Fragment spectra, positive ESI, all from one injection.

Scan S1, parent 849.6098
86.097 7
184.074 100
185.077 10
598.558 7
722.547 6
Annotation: The ion is C46H87N2NaO8P+. This ion alone may not settle the call. Observed at 12.7 min. Energy setting: 27.5.
Fragment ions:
- 86.097 C5H12N+

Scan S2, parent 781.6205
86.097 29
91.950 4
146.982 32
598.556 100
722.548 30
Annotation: Likely formula C43H87N2O6P ([M+Na]+, ion C43H87N2NaO6P+). Class: Sphingolipids. Observed at 12.7 min. Energy setting: 27.5.
Fragment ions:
- 86.097 C5H12N+
- 146.982 C2H5NaO4P+
- 722.548 C40H78NNaO6P+ (loss of C3H9N)

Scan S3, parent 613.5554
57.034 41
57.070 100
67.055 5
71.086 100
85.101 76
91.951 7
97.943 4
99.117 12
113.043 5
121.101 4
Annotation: Level 4: C41H73O3+. Observed at 12.8 min. Energy setting: 27.5.
Fragment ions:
- 57.034 C3H5O+
- 57.070 C4H9+
- 67.055 C5H7+
- 71.086 C5H11+
- 85.101 C6H13+
- 99.117 C7H15+
- 121.101 C9H13+

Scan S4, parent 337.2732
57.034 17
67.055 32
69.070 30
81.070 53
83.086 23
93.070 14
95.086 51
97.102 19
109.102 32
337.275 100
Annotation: The ion is C21H37O3+. May be an in-source fragment. Observed at 12.8 min. Energy setting: 27.5.
Fragment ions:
- 57.034 C3H5O+
- 67.055 C5H7+
- 69.070 C5H9+
- 81.070 C6H9+
- 83.086 C6H11+
- 93.070 C7H9+
- 95.086 C7H11+
- 97.102 C7H13+
- 109.102 C8H13+
- 337.275 C21H37O3+ precursor

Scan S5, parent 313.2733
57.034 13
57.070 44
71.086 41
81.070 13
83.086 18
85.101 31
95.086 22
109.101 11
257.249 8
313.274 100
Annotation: Lipid MG 16:0 (C19H38O4, [M+H-H2O]+); chains and positions are not fixed. Observed at 12.8 min. Energy setting: 27.5.
Fragment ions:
- 57.034 C3H5O+
- 57.070 C4H9+
- 71.086 C5H11+
- 81.070 C6H9+
- 83.086 C6H11+
- 85.101 C6H13+
- 95.086 C7H11+
- 109.101 C8H13+
- 257.249 C16H33O2+ (loss of C3H4O)
- 313.274 C19H37O3+ precursor

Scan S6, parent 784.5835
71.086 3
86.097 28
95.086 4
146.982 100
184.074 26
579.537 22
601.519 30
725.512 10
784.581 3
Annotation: Level 3: C42H84NO8P | [M+Na]+ | PC 34:0 or isomer. Only the total of carbons and double bonds is known. Class: phosphatidylcholine. Observed at 12.9 min. Energy setting: 27.5.
Fragment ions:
- 71.086 C5H11+
- 86.097 C5H12N+
- 95.086 C7H11+
- 146.982 C2H5NaO4P+
- 725.512 C39H75NaO8P+ (loss of C3H9N)
- 784.581 C42H84NNaO8P+ precursor

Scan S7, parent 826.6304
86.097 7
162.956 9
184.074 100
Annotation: The ion is C47H89NO8P+. Class: Glycerophospholipids. Observed at 13.0 min. Energy setting: 27.5.
Fragment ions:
- 86.097 C5H12N+
- 184.074 C5H15NO4P+

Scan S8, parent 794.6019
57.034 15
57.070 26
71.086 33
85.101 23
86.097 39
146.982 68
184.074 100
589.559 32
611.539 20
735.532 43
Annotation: The ion is C44H86NNaO7P+. Class: Glycerophospholipids. Observed at 13.0 min. Energy setting: 27.5.
Fragment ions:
- 57.034 C3H5O+
- 57.070 C4H9+
- 71.086 C5H11+
- 85.101 C6H13+
- 86.097 C5H12N+
- 146.982 C2H5NaO4P+
- 735.532 C41H77NaO7P+ (loss of C3H9N)

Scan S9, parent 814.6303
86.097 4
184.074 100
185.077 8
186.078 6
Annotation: Lipid: PC 38:2 (C46H88NO8P, [M+H]+). Observed at 13.0 min. Energy setting: 27.5.
Fragment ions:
- 86.097 C5H12N+
- 184.074 C5H15NO4P+

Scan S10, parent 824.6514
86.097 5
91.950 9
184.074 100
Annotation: Level 3: PC O-40:4 | C48H90NO7P | [M+H]+. Observed at 13.0 min. Energy setting: 27.5.
Fragment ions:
- 86.097 C5H12N+
- 184.074 C5H15NO4P+

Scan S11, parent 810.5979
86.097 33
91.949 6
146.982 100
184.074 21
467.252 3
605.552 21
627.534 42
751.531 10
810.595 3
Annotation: Lipid PC 36:1 (C44H86NO8P, [M+Na]+); chains and positions are not fixed. This ion alone may not settle the call. Observed at 13.1 min. Energy setting: 27.5.
Fragment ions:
- 86.097 C5H12N+
- 146.982 C2H5NaO4P+
- 751.531 C41H77NaO8P+ (loss of C3H9N)
- 810.595 C44H86NNaO8P+ precursor

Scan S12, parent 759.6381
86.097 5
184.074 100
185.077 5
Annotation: Lipid SM 38:1;O2 (C43H87N2O6P, [M+H]+); chains and positions are not fixed. Observed at 13.1 min. Energy setting: 27.5.
Fragment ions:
- 86.097 C5H12N+
- 184.074 C5H15NO4P+

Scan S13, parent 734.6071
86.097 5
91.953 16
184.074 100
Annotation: [M+H]+ of PC O-33:0, C41H84NO7P (rule-based lipid annotation). Only the total of carbons and double bonds is known. Observed at 13.2 min. Energy setting: 27.5.
Fragment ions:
- 86.097 C5H12N+
- 184.074 C5H15NO4P+

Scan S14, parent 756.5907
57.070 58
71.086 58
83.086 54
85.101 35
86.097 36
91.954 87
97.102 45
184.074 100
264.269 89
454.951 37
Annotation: The ion is C41H84NNaO7P+. Class: Glycerophospholipids. This ion alone may not settle the call. Observed at 13.2 min. Energy setting: 27.5.
Fragment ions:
- 57.070 C4H9+
- 71.086 C5H11+
- 83.086 C6H11+
- 85.101 C6H13+
- 86.097 C5H12N+
- 97.102 C7H13+
- 264.269 C18H34N+

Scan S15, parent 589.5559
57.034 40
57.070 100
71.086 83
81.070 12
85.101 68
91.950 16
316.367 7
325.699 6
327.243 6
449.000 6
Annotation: The ion is C39H73O3+. Observed at 13.3 min. Energy setting: 27.5.
Fragment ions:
- 57.034 C3H5O+
- 57.070 C4H9+
- 71.086 C5H11+
- 81.070 C6H9+
- 85.101 C6H13+

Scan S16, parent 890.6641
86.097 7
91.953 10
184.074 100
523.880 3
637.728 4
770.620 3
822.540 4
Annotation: [M+H]+ of PC 44:6, C52H92NO8P (rule-based lipid annotation). Only the total of carbons and double bonds is known. Observed at 13.3 min. Energy setting: 27.5.
Fragment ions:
- 86.097 C5H12N+
- 184.074 C5H15NO4P+

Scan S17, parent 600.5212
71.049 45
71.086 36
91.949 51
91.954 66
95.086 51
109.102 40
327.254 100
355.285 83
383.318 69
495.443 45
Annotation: Likely formula C35H66O6 ([M+NH4]+, ion C35H70NO6+). Class: Glycerolipids. Observed at 13.4 min. Energy setting: 27.5.
Fragment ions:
- 71.049 C4H7O+
- 71.086 C5H11+
- 95.086 C7H11+
- 109.102 C8H13+
- 327.254 C19H35O4+
- 355.285 C21H39O4+
- 383.318 C23H43O4+
- 495.443 C31H59O4+

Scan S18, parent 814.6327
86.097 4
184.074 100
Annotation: Likely formula C46H88NO8P ([M+H]+, ion C46H89NO8P+). Class: Glycerophospholipids. Observed at 13.4 min. Energy setting: 27.5.
Fragment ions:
- 184.074 C5H15NO4P+

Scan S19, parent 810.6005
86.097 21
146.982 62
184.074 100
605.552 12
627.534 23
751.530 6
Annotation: The ion is C44H86NNaO8P+. Class: Glycerophospholipids. Observed at 13.5 min. Energy setting: 27.5.
Fragment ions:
- 86.097 C5H12N+
- 146.982 C2H5NaO4P+
- 751.530 C41H77NaO8P+ (loss of C3H9N)

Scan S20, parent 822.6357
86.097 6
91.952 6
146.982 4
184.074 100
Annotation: Likely formula C48H88NO7P ([M+H]+, ion C48H89NO7P+). Class: Glycerophospholipids. Observed at 13.5 min. Energy setting: 27.5.
Fragment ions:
- 86.097 C5H12N+
- 184.074 C5H15NO4P+

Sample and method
Source: Mus musculus
MS platform: Thermo Q Exactive Orbitrap
Material: blood plasma
Treatment: dimethyl fumarate
Medium: control diet
Run details: sample source: Plasma; diet: ctrl
Project: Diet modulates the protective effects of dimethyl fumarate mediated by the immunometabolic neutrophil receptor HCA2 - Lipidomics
